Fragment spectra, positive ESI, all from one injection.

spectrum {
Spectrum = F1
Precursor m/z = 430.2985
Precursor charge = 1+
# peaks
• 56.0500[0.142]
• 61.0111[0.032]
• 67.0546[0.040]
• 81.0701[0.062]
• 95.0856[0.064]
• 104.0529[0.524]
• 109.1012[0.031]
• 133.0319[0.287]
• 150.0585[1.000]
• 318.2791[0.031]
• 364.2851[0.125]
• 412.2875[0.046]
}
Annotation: Level 3: related to the [M+H]+ ion of 3-hydroxyhexadecanoyl methionine, CCCCCCCCCCCCCC(O)CC(=O)NC(CCSC)C(=O)O, with +C2H2 (+26.0157 Da). 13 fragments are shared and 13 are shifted. That gives C23H43NO4S ([M+H]+). Probably C2H2 more (two carbons and a double bond); the site is not known. Treat the relationship as a lead only. RT 6.3 min.
Assigned peaks: 412.2875 C23H42NO3S+ (loss of H2O) | 364.2851 C22H38NO3+ (loss of CH6OS) | 318.2791 C21H36NO+ | 150.0585 C5H12NO2S+ | 133.0319 C5H9O2S+ | 109.1012 C8H13+ | 104.0529 C4H10NS+ | 95.0856 C7H11+ | 81.0701 C6H9+ | 67.0546 C5H7+ | 61.0111 C2H5S+ | 56.0500 C3H6N+

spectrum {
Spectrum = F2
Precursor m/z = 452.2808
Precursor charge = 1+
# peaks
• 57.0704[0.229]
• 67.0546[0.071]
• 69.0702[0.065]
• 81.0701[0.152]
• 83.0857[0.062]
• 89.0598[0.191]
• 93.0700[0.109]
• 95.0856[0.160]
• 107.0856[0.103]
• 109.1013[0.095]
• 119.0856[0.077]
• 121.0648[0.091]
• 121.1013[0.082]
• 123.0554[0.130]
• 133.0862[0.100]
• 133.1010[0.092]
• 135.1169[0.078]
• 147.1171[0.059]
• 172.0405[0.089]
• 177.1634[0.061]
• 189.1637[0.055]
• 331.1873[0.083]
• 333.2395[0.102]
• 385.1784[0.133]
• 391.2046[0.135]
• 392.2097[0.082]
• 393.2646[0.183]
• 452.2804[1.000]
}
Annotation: Ion C23H43NNaO4S+, likely [M+Na]+ of C23H43NO4S; structure open. Class: Carboxylic acids and derivatives. This ion alone may not settle the call. (p = 0.92). RT 6.3 min.
Assigned peaks: 452.2804 precursor | 333.2395 C19H34NaO3+ | 189.1637 C14H21+ | 177.1634 C13H21+ | 172.0405 C5H11NNaO2S+ | 147.1171 C11H15+ | 135.1169 C10H15+ | 133.1010 C10H13+ | 121.0648 C8H9O+ | 119.0856 C9H11+ | 109.1013 C8H13+ | 107.0856 C8H11+ | 95.0856 C7H11+ | 93.0700 C7H9+ | 83.0857 C6H11+ | 81.0701 C6H9+ | 69.0702 C5H9+ | 67.0546 C5H7+ | 57.0704 C4H9+

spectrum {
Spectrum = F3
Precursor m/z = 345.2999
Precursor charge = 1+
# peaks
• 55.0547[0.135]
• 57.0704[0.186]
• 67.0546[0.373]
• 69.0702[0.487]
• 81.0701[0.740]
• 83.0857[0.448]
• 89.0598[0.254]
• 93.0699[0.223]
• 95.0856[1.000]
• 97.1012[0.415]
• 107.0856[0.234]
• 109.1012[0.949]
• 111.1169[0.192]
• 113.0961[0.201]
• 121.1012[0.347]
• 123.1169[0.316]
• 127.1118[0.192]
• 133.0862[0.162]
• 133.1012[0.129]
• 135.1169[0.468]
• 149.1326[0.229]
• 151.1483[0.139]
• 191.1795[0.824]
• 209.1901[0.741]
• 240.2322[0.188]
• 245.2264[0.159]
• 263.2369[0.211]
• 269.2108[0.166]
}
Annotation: Ion formula probably C20H41O4+. (p = 0.60). RT 6.3 min.
Assigned peaks: 263.2369 C18H31O+ (loss of C2H10O3) | 245.2264 C18H29+ | 151.1483 C11H19+ | 149.1326 C11H17+ | 135.1169 C10H15+ | 133.1012 C10H13+ | 127.1118 C8H15O+ | 123.1169 C9H15+ | 113.0961 C7H13O+ | 111.1169 C8H15+ | 109.1012 C8H13+ | 107.0856 C8H11+ | 97.1012 C7H13+ | 95.0856 C7H11+ | 93.0699 C7H9+ | 83.0857 C6H11+ | 81.0701 C6H9+ | 69.0702 C5H9+ | 67.0546 C5H7+ | 57.0704 C4H9+ | 55.0547 C4H7+
Candidates for C20H40O4 [M+H]+, with the chance of each: Solutol HS 15, CCCCCCC(O)CCCCCCCCCCC(=O)OCCO 0.07 | ethyl 10,18-dihydroxyoctadecanoate, CCOC(=O)CCCCCCCCC(O)CCCCCCCCO 0.05 | none of these 0.88

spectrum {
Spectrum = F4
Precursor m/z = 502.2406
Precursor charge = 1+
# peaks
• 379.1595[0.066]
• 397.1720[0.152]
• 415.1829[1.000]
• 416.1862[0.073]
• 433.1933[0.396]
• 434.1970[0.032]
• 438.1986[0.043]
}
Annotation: Unknown. RT 6.3 min.

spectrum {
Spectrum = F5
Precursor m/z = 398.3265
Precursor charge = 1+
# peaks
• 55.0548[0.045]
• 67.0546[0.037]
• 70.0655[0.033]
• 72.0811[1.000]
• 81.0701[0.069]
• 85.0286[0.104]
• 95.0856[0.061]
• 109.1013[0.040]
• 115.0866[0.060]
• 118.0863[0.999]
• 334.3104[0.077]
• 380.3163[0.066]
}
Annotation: Level 3: related to the [M+H]+ ion of 3-hydroxyheptadecanoyl valine, CCCCCCCCCCCCCCC(O)CC(=O)NC(C(=O)O)C(C)C, with +C (+12.0000 Da). (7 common, 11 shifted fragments) Likely C23H43NO4, observed as [M+H]+. Treat the relationship as a lead only. RT 6.4 min.
Assigned peaks: 380.3163 C23H42NO3+ (loss of H2O) | 334.3104 C22H40NO+ (loss of CH2O2 + H2O) | 118.0863 C5H12NO2+ | 109.1013 C8H13+ | 95.0856 C7H11+ | 81.0701 C6H9+ | 72.0811 C4H10N+ | 70.0655 C4H8N+ | 67.0546 C5H7+ | 55.0548 C4H7+

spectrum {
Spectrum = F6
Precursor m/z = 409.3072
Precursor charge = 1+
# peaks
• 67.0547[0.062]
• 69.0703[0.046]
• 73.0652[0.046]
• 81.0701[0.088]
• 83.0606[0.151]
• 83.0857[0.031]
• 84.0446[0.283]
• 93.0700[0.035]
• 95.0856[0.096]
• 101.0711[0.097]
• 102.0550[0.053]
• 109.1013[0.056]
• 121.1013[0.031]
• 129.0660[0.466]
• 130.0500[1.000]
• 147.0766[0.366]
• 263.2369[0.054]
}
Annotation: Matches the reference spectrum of FA 18:2 amide of glutamine: C23H40N2O4, ion [M+H]+. Belongs to N-acyl amide. RT 6.4 min.
Assigned peaks: 263.2369 C18H31O+ | 147.0766 C5H11N2O3+ | 130.0500 C5H8NO3+ | 129.0660 C5H9N2O2+ | 109.1013 C8H13+ | 102.0550 C4H8NO2+ | 101.0711 C4H9N2O+ | 95.0856 C7H11+ | 93.0700 C7H9+ | 84.0446 C4H6NO+ | 83.0857 C6H11+ | 83.0606 C4H7N2+ | 81.0701 C6H9+ | 69.0703 C5H9+ | 67.0547 C5H7+

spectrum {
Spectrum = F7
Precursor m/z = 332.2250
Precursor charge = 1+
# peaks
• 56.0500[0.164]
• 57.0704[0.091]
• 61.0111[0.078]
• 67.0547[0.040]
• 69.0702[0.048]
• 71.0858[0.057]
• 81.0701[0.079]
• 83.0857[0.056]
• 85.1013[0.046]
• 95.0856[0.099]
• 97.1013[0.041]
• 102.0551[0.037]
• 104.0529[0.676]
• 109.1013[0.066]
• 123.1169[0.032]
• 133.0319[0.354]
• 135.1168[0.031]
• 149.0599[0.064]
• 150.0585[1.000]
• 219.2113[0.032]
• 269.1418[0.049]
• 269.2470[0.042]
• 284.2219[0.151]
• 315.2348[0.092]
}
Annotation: Neutral formula C17H33NO3S ([M+H]+); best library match Met-C12:0, SMILES CCCCCCCCCCCC(=O)NC(CCSC)C(=O)O. The spectrum does not place double bonds or branches. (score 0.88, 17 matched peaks). RT 6.4 min.
Assigned peaks: 284.2219 C16H30NO3+ (loss of CH4S) | 150.0585 C5H12NO2S+ | 133.0319 C5H9O2S+ | 123.1169 C9H15+ | 109.1013 C8H13+ | 104.0529 C4H10NS+ | 102.0551 C4H8NO2+ | 97.1013 C7H13+ | 95.0856 C7H11+ | 85.1013 C6H13+ | 83.0857 C6H11+ | 81.0701 C6H9+ | 71.0858 C5H11+ | 67.0547 C5H7+ | 61.0111 C2H5S+ | 57.0704 C4H9+ | 56.0500 C3H6N+

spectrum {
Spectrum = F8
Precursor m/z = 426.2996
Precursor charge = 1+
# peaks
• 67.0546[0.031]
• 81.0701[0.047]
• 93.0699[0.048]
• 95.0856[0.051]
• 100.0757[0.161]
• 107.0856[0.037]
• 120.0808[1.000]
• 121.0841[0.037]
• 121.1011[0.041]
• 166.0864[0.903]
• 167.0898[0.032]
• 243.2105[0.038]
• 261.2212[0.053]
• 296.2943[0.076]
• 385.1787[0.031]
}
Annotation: FA 18:3 amide of phenylalanine, C27H39NO3, [M+H]+ (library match). Compound class: N-acyl amide. RT 6.4 min.
Assigned peaks: 261.2212 C18H29O+ | 243.2105 C18H27+ | 166.0864 C9H12NO2+ | 120.0808 C8H10N+ | 107.0856 C8H11+ | 95.0856 C7H11+ | 93.0699 C7H9+ | 81.0701 C6H9+ | 67.0546 C5H7+

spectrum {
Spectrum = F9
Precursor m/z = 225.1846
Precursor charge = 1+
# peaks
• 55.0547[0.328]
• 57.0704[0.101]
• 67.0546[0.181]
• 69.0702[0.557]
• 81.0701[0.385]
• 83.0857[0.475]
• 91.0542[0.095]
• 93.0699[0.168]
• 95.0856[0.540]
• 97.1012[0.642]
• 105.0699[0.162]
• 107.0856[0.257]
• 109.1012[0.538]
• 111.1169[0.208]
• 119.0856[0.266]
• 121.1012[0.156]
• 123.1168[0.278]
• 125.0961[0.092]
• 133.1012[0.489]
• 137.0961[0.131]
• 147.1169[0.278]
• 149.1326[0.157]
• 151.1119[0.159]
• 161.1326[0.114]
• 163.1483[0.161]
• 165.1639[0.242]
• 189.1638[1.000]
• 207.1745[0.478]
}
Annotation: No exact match. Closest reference: 12-Hydroxy lauric acid, O=C(O)CCCCCCCCCCCO ([M+H-H2O]+ 199.1693), shifted by +26.0157 (+C2H2). 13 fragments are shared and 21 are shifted. Ion formula C14H25O2+. Reads as C2H2 more (two carbons and a double bond). The formula is firmer than the structure. RT 6.4 min.
Assigned peaks: 207.1745 C14H23O+ (loss of H2O) | 189.1638 C14H21+ (loss of 2 H2O) | 165.1639 C12H21+ (loss of C2H4O2) | 163.1483 C12H19+ (loss of C2H6O2) | 161.1326 C12H17+ (loss of C2H8O2) | 151.1119 C10H15O+ (loss of C4H10O) | 149.1326 C11H17+ (loss of C3H8O2) | 147.1169 C11H15+ (loss of C3H10O2) | 137.0961 C9H13O+ (loss of C5H12O) | 125.0961 C8H13O+ | 123.1168 C9H15+ | 119.0856 C9H11+ | 111.1169 C8H15+ | 109.1012 C8H13+ | 107.0856 C8H11+ | 105.0699 C8H9+ | 97.1012 C7H13+ | 95.0856 C7H11+ | 93.0699 C7H9+ | 83.0857 C6H11+ | 81.0701 C6H9+ | 69.0702 C5H9+ | 67.0546 C5H7+ | 57.0704 C4H9+ | 55.0547 C4H7+

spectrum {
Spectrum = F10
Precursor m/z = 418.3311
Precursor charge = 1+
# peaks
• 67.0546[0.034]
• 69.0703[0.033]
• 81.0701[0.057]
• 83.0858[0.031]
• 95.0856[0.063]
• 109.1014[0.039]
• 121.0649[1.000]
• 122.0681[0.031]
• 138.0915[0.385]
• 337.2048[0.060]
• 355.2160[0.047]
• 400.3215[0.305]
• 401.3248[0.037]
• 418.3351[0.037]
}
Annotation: Ion C26H44NO3+, likely [M+H]+ of C26H43NO3; structure open. Class: Phenols. (p = 0.93). RT 6.4 min.
Assigned peaks: 418.3351 precursor | 400.3215 C26H42NO2+ (loss of H2O) | 138.0915 C8H12NO+ | 121.0649 C8H9O+ | 95.0856 C7H11+ | 81.0701 C6H9+

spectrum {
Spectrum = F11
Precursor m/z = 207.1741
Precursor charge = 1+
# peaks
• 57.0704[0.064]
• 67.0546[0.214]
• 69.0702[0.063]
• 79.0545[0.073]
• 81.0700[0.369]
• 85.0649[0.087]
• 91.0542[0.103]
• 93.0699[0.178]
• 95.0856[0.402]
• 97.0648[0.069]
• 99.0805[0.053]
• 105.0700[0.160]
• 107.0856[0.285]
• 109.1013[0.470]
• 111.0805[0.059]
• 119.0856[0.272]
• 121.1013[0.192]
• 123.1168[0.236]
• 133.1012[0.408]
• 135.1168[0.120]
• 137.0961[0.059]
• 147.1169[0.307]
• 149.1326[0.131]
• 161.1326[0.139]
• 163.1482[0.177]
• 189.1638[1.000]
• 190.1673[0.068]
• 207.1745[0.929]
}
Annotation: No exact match. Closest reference: b-Caryophyllene oxide, C=C1CCC2OC2(C)CCC2C1CC2(C)C ([M+H]+ 221.1900), shifted by -14.0157 (-CH2). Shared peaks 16, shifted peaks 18. That gives C14H22O ([M+H]+). Suggests one CH2 fewer (demethylated form or lower homolog). May be an in-source fragment of F9. RT 6.4 min.
Assigned peaks: 207.1745 precursor | 189.1638 C14H21+ (loss of H2O) | 163.1482 C12H19+ (loss of C2H4O) | 161.1326 C12H17+ (loss of C2H6O) | 149.1326 C11H17+ (loss of C3H6O) | 147.1169 C11H15+ (loss of C3H8O) | 137.0961 C9H13O+ (loss of C5H10) | 135.1168 C10H15+ (loss of C4H8O) | 133.1012 C10H13+ (loss of C4H10O) | 123.1168 C9H15+ (loss of C5H8O) | 119.0856 C9H11+ (loss of C5H12O) | 111.0805 C7H11O+ (loss of C7H12) | 109.1013 C8H13+ (loss of C6H10O) | 107.0856 C8H11+ | 105.0700 C8H9+ | 97.0648 C6H9O+ | 95.0856 C7H11+ | 93.0699 C7H9+ | 91.0542 C7H7+ | 85.0649 C5H9O+ | 81.0700 C6H9+ | 79.0545 C6H7+ | 69.0702 C5H9+ | 67.0546 C5H7+ | 57.0704 C4H9+

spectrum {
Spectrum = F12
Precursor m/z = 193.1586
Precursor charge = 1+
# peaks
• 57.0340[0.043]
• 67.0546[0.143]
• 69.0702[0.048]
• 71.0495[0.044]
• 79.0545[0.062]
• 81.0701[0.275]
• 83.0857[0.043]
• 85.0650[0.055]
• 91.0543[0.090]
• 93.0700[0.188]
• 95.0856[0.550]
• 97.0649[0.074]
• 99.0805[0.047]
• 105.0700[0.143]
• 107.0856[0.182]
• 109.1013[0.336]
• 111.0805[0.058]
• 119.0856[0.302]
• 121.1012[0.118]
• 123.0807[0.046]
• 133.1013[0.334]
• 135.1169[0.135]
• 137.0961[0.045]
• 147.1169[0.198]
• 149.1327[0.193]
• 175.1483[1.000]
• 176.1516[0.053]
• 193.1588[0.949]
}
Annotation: Composition C13H21O+; not identified further. (p = 1.00). RT 6.5 min.
Assigned peaks: 193.1588 precursor | 175.1483 C13H19+ (loss of H2O) | 149.1327 C11H17+ (loss of C2H4O) | 147.1169 C11H15+ (loss of C2H6O) | 137.0961 C9H13O+ (loss of C4H8) | 135.1169 C10H15+ (loss of C3H6O) | 133.1013 C10H13+ (loss of C3H8O) | 123.0807 C8H11O+ (loss of C5H10) | 119.0856 C9H11+ (loss of C4H10O) | 111.0805 C7H11O+ (loss of C6H10) | 109.1013 C8H13+ (loss of C5H8O) | 107.0856 C8H11+ (loss of C5H10O) | 105.0700 C8H9+ (loss of C5H12O) | 99.0805 C6H11O+ (loss of C7H10) | 97.0649 C6H9O+ (loss of C7H12) | 95.0856 C7H11+ (loss of C6H10O) | 93.0700 C7H9+ | 91.0543 C7H7+ | 85.0650 C5H9O+ | 83.0857 C6H11+ | 81.0701 C6H9+ | 79.0545 C6H7+ | 71.0495 C4H7O+ | 69.0702 C5H9+ | 67.0546 C5H7+ | 57.0340 C3H5O+

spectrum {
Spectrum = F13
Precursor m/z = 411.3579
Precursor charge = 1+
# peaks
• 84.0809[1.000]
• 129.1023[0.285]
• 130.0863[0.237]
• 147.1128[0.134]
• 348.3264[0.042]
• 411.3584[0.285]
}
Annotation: Ion C24H47N2O3+, likely [M+H]+ of C24H46N2O3; structure open. Class: Carboxylic acids and derivatives. (p = 1.00). RT 6.5 min.
Assigned peaks: 411.3584 precursor | 348.3264 C23H42NO+ (loss of CH5NO2) | 147.1128 C6H15N2O2+ | 130.0863 C6H12NO2+ | 129.1023 C6H13N2O+ | 84.0809 C5H10N+

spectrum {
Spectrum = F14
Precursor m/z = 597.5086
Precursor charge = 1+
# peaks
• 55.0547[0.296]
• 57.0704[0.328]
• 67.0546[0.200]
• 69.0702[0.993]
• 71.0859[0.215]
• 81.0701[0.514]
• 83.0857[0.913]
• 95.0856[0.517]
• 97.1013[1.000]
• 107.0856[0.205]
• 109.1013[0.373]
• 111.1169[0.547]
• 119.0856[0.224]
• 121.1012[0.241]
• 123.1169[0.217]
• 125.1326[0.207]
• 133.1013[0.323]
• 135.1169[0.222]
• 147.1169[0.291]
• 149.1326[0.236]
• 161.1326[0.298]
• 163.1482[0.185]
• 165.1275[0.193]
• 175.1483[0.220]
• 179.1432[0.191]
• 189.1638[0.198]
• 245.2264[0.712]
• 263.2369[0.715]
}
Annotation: Composition C36H69O6+; not identified further. Class: Fatty Acyls. (p = 0.92). RT 6.5 min.
Assigned peaks: 263.2369 C18H31O+ | 245.2264 C18H29+ | 189.1638 C14H21+ | 179.1432 C12H19O+ | 175.1483 C13H19+ | 165.1275 C11H17O+ | 163.1482 C12H19+ | 161.1326 C12H17+ | 149.1326 C11H17+ | 147.1169 C11H15+ | 135.1169 C10H15+ | 133.1013 C10H13+ | 125.1326 C9H17+ | 123.1169 C9H15+ | 119.0856 C9H11+ | 111.1169 C8H15+ | 109.1013 C8H13+ | 107.0856 C8H11+ | 97.1013 C7H13+ | 95.0856 C7H11+ | 83.0857 C6H11+ | 81.0701 C6H9+ | 71.0859 C5H11+ | 69.0702 C5H9+ | 67.0546 C5H7+ | 57.0704 C4H9+ | 55.0547 C4H7+

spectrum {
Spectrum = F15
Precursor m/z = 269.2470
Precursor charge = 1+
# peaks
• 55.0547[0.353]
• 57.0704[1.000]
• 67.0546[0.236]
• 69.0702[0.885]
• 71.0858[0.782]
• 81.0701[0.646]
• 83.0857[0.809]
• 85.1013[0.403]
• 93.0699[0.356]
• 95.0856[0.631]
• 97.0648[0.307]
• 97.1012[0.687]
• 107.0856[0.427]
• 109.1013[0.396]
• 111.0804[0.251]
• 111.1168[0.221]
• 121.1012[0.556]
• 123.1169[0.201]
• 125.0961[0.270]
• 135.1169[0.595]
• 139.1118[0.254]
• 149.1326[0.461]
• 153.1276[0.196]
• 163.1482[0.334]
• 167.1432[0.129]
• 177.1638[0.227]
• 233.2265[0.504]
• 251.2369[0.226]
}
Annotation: Composition C17H33O2+; not identified further. Class: Fatty Acyls. (p = 1.00). RT 6.5 min.
Assigned peaks: 251.2369 C17H31O+ (loss of H2O) | 233.2265 C17H29+ (loss of 2 H2O) | 167.1432 C11H19O+ | 153.1276 C10H17O+ | 139.1118 C9H15O+ | 135.1169 C10H15+ | 125.0961 C8H13O+ | 123.1169 C9H15+ | 111.1168 C8H15+ | 111.0804 C7H11O+ | 109.1013 C8H13+ | 107.0856 C8H11+ | 97.1012 C7H13+ | 97.0648 C6H9O+ | 95.0856 C7H11+ | 93.0699 C7H9+ | 85.1013 C6H13+ | 83.0857 C6H11+ | 81.0701 C6H9+ | 71.0858 C5H11+ | 69.0702 C5H9+ | 67.0546 C5H7+ | 57.0704 C4H9+ | 55.0547 C4H7+
Candidates for C17H34O3 [M+H-H2O]+, with the chance of each: methyl 7-hydroxyhexadecanoate, CCCCCCCCCC(O)CCCCCC(=O)OC 0.07 | methyl 10-hydroxyhexadecanoate, CCCCCCC(O)CCCCCCCCC(=O)OC 0.07 | methyl 8-hydroxyhexadecanoate, CCCCCCCCC(O)CCCCCCC(=O)OC 0.06 | methyl 6-hydroxyhexadecanoate, CCCCCCCCCCC(O)CCCCC(=O)OC 0.05 | methyl 9-hydroxyhexadecanoate, CCCCCCCC(O)CCCCCCCC(=O)OC 0.03 | none of these 0.72

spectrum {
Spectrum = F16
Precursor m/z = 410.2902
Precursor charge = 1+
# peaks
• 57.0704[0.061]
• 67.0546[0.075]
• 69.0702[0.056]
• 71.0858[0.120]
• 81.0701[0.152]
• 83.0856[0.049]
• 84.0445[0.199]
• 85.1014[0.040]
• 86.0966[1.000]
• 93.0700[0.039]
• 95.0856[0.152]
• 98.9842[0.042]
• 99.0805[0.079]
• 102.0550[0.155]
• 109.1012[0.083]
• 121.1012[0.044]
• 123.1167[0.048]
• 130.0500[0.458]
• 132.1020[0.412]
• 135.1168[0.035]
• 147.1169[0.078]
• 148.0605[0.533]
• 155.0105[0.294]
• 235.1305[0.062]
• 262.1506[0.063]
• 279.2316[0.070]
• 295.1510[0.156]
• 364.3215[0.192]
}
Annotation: Ion C23H40NO5+, likely [M+H]+ of C23H39NO5; structure open. Class: Carboxylic acids and derivatives. (p = 0.96). RT 6.7 min.
Assigned peaks: 279.2316 C18H31O2+ | 148.0605 C5H10NO4+ | 147.1169 C11H15+ | 132.1020 C6H14NO2+ | 130.0500 C5H8NO3+ | 123.1167 C9H15+ | 109.1012 C8H13+ | 102.0550 C4H8NO2+ | 99.0805 C6H11O+ | 95.0856 C7H11+ | 86.0966 C5H12N+ | 85.1014 C6H13+ | 84.0445 C4H6NO+ | 83.0856 C6H11+ | 81.0701 C6H9+ | 71.0858 C5H11+ | 69.0702 C5H9+ | 67.0546 C5H7+ | 57.0704 C4H9+

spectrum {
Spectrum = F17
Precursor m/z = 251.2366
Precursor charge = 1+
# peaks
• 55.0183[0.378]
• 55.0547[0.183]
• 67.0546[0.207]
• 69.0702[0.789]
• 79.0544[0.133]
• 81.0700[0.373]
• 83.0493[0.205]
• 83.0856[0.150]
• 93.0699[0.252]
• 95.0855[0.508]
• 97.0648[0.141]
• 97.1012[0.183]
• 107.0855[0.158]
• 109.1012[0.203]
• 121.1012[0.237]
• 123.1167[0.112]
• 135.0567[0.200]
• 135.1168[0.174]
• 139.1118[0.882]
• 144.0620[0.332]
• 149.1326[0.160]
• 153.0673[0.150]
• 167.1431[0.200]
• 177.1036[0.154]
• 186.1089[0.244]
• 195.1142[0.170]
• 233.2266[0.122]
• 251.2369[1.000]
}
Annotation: Composition C17H31O+; not identified further. (p = 0.99). RT 6.7 min.
Assigned peaks: 251.2369 precursor | 233.2266 C17H29+ (loss of H2O) | 167.1431 C11H19O+ (loss of C6H12) | 149.1326 C11H17+ | 139.1118 C9H15O+ | 135.1168 C10H15+ | 123.1167 C9H15+ | 109.1012 C8H13+ | 107.0855 C8H11+ | 97.1012 C7H13+ | 97.0648 C6H9O+ | 95.0855 C7H11+ | 93.0699 C7H9+ | 83.0856 C6H11+ | 83.0493 C5H7O+ | 81.0700 C6H9+ | 79.0544 C6H7+ | 69.0702 C5H9+ | 67.0546 C5H7+ | 55.0547 C4H7+ | 55.0183 C3H3O+

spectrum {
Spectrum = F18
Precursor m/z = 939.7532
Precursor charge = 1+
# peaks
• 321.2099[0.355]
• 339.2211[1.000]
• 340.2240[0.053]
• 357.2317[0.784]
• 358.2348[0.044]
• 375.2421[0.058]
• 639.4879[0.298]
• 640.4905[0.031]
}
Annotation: Not annotated. RT 6.9 min.

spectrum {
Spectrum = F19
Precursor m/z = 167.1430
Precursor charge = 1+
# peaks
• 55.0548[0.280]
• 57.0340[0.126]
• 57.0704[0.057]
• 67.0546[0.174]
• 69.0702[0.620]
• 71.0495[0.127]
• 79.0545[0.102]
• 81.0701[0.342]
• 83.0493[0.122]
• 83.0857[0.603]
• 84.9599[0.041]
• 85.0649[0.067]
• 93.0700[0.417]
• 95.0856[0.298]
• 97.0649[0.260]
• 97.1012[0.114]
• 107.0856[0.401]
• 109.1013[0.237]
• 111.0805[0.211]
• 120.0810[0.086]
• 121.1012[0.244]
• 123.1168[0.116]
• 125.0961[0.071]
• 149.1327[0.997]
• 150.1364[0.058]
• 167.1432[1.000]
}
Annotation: Composition C11H19O+; not identified further. (p = 1.00). RT 6.9 min.
Assigned peaks: 167.1432 precursor | 149.1327 C11H17+ (loss of H2O) | 125.0961 C8H13O+ (loss of C3H6) | 123.1168 C9H15+ (loss of C2H4O) | 111.0805 C7H11O+ (loss of C4H8) | 109.1013 C8H13+ (loss of C3H6O) | 107.0856 C8H11+ (loss of C3H8O) | 97.1012 C7H13+ (loss of C4H6O) | 97.0649 C6H9O+ (loss of C5H10) | 95.0856 C7H11+ (loss of C4H8O) | 93.0700 C7H9+ (loss of C4H10O) | 85.0649 C5H9O+ (loss of C6H10) | 83.0857 C6H11+ (loss of C5H8O) | 83.0493 C5H7O+ (loss of C6H12) | 81.0701 C6H9+ (loss of C5H10O) | 79.0545 C6H7+ (loss of C5H12O) | 71.0495 C4H7O+ (loss of C7H12) | 69.0702 C5H9+ (loss of C6H10O) | 67.0546 C5H7+ | 57.0704 C4H9+ | 57.0340 C3H5O+ | 55.0548 C4H7+

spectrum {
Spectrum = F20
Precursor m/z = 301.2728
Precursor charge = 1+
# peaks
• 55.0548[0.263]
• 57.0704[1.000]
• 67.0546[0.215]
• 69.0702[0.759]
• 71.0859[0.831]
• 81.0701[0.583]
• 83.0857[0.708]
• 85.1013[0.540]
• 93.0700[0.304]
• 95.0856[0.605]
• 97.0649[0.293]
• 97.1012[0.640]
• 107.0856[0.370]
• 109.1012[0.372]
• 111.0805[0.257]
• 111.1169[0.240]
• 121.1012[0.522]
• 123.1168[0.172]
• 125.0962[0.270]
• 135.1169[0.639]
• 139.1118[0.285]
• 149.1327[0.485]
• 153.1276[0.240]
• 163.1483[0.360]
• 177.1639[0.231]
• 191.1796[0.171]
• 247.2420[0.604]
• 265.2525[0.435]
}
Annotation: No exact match. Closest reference: 16-hydroxypalmitic acid, O=C(O)CCCCCCCCCCCCCCCO ([M+H]+ 273.2424), shifted by +28.0313 (+C2H4). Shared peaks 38, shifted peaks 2. Formula C18H36O3, [M+H]+. Suggests C2H4 more (chain two carbons longer, or two methyls). RT 6.9 min.
Assigned peaks: 265.2525 C18H33O+ (loss of 2 H2O) | 247.2420 C18H31+ (loss of 3 H2O) | 163.1483 C12H19+ | 153.1276 C10H17O+ | 149.1327 C11H17+ | 139.1118 C9H15O+ | 135.1169 C10H15+ | 125.0962 C8H13O+ | 123.1168 C9H15+ | 111.1169 C8H15+ | 111.0805 C7H11O+ | 109.1012 C8H13+ | 107.0856 C8H11+ | 97.1012 C7H13+ | 97.0649 C6H9O+ | 95.0856 C7H11+ | 93.0700 C7H9+ | 85.1013 C6H13+ | 83.0857 C6H11+ | 81.0701 C6H9+ | 71.0859 C5H11+ | 69.0702 C5H9+ | 67.0546 C5H7+ | 57.0704 C4H9+ | 55.0548 C4H7+

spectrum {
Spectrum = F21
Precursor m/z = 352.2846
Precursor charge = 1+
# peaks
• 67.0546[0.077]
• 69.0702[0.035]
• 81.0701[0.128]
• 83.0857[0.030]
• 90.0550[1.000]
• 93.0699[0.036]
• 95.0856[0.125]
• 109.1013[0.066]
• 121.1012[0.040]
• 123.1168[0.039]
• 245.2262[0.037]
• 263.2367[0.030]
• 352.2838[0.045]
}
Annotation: FA 18:2 amide of alanine, C21H37NO3, [M+H]+ (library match). Class: N-acyl amide. RT 7.1 min.
Assigned peaks: 352.2838 precursor | 263.2367 C18H31O+ (loss of C3H7NO2) | 245.2262 C18H29+ | 123.1168 C9H15+ | 109.1013 C8H13+ | 95.0856 C7H11+ | 93.0699 C7H9+ | 90.0550 C3H8NO2+ | 83.0857 C6H11+ | 81.0701 C6H9+ | 69.0702 C5H9+ | 67.0546 C5H7+

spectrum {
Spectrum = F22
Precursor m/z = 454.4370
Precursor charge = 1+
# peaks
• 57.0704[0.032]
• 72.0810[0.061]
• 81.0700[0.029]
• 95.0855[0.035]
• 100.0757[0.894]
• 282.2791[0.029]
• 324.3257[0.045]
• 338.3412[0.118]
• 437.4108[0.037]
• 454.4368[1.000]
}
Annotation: Ion C27H56N3O2+, likely [M+H]+ of C27H55N3O2; structure open. (p = 0.91). RT 7.2 min.
Assigned peaks: 454.4368 precursor | 437.4108 C27H53N2O2+ (loss of NH3) | 338.3412 C22H44NO+ | 324.3257 C21H42NO+ | 100.0757 C5H10NO+ | 72.0810 C4H10N+
Candidates for C27H55N3O2 [M+H]+, with the chance of each: CCCCCCCCCCCCCCCCCC(=O)NCCCCNCCCNC(C)=O (in silico) 0.14 | CCCCCCCCCCCCCCCCCC(=O)NCCCNCCCCNC(C)=O (in silico) 0.04 | none of these 0.82

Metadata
Organism: Homo sapiens
Mass spectrometer: Q Exactive
Study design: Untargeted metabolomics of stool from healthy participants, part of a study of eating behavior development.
This injection: method: C18 RP-UHPLC, Q Exactive, positive mode; extract: ethanol-water (9:1); material: stool; clinical group: healthy
Dataset: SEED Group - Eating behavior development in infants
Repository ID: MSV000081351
